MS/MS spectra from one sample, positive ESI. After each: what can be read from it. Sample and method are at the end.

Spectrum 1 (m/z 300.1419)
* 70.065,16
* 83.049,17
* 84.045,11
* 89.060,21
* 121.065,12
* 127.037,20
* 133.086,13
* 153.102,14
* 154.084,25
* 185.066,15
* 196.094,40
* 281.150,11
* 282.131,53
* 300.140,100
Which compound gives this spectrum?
Ion formula C12H23NNaO6+; adduct and structure open. Another ion of the same compound would help confirm this. tR 0.5 min.

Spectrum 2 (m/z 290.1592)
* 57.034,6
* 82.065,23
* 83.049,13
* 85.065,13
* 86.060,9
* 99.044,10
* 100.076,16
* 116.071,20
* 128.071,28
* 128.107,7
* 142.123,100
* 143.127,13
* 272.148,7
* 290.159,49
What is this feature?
Fragments: 142.123 C8H16NO+, 128.071 C6H10NO2+, 116.071 C5H10NO2+, 82.065 C5H8N+. Ion formula probably C13H24NO6+. tR 0.5 min.

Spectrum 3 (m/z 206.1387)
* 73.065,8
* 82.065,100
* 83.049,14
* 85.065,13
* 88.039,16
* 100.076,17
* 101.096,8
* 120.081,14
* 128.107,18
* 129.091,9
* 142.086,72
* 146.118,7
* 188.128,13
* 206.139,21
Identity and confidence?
Ion formula C9H20NO4+; adduct and structure open. Class: Carboxylic acids and derivatives. tR 0.5 min.

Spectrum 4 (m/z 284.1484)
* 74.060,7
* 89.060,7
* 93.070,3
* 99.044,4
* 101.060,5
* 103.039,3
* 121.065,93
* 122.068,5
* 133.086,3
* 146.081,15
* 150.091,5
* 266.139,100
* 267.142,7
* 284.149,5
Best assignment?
Fragments: 266.139 C14H20NO4+, 146.081 C6H12NO3+, 121.065 C8H9O+. Ion formula C14H22NO5+; adduct and structure open. tR 0.5 min.

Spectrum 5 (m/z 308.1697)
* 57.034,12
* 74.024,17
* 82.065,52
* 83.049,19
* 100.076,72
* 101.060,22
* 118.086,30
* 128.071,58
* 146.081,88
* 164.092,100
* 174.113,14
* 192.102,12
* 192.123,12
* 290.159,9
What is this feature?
Fragment formulas: 164.092 C6H14NO4+, 146.081 C6H12NO3+, 128.071 C6H10NO2+, 118.086 C5H12NO2+, 100.076 C5H10NO+, 82.065 C5H8N+. Ion formula C13H26NO7+; adduct and structure open. tR 0.5 min.

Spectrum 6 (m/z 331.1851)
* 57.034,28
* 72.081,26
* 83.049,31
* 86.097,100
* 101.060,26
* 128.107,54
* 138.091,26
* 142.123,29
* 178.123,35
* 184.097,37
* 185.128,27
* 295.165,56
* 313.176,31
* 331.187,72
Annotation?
Ion formula probably C15H27N2O6+. tR 0.5 min.

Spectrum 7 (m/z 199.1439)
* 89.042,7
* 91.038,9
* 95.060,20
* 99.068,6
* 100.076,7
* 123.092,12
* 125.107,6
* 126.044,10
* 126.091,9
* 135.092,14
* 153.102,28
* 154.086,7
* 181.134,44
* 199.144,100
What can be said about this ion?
Fragments: 181.134 C10H17N2O+, 153.102 C8H13N2O+. Ion formula C10H19N2O2+; adduct and structure open. tR 0.5 min.

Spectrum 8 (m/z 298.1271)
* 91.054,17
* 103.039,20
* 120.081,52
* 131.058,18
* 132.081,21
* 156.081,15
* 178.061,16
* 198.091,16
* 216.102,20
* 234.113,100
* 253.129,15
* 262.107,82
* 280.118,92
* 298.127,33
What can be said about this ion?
Ion C14H20NO6+, likely [M+H]+ of C14H19NO6; structure open. tR 0.5 min.
Candidates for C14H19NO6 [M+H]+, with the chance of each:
0.24 O=C(O)C(Cc1ccccc1)NCC1(O)OCC(O)C1O
0.19 O=C(O)C(Cc1ccccc1)NCC(=O)C(O)C(O)CO
0.57 none of these

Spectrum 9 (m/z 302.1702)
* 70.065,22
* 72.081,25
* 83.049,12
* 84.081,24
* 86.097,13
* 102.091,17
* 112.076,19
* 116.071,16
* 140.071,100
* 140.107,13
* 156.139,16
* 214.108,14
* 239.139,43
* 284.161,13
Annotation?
Fragment formulas: 239.139 C12H19N2O3+, 140.071 C7H10NO2+. Ion formula C13H24N3O5+; adduct and structure open. tR 0.5 min.

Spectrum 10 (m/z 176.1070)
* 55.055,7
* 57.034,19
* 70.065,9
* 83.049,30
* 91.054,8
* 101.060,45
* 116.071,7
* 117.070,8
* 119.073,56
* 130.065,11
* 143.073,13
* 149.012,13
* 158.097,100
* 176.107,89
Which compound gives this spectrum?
Ion formula C11H14NO+; adduct and structure open. tR 0.6 min.

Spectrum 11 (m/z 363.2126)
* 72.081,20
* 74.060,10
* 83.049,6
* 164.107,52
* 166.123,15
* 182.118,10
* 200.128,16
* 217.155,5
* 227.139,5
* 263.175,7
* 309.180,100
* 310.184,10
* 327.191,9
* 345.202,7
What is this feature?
Ion C16H31N2O7+, likely [M+H]+ of C16H30N2O7; structure open. tR 0.6 min.
Candidates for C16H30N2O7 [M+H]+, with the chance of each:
0.11 CC(C)C(NC(=O)C(NCC1(O)OCCC(O)C1O)C(C)C)C(=O)O (in silico)
0.03 CC(C)C(NC(=O)C(NCC(=O)C(O)C(O)C(C)O)C(C)C)C(=O)O (in silico)
0.86 none of these

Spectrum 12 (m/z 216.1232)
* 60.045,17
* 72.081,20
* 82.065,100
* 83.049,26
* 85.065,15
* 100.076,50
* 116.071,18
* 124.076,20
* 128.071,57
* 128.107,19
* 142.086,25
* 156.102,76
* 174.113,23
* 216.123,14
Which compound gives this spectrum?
Ion C10H18NO4+, likely [M+H]+ of C10H17NO4; structure open. Class: Carboxylic acids and derivatives. tR 0.6 min.

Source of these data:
Organism or sample type: Homo sapiens
Mass spectrometer: Q Exactive
Study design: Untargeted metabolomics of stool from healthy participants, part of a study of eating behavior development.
Extract: ethanol-water (9:1)
Material: stool
Clinical group: healthy
Method: C18 RP-UHPLC, Q Exactive, positive mode
Study: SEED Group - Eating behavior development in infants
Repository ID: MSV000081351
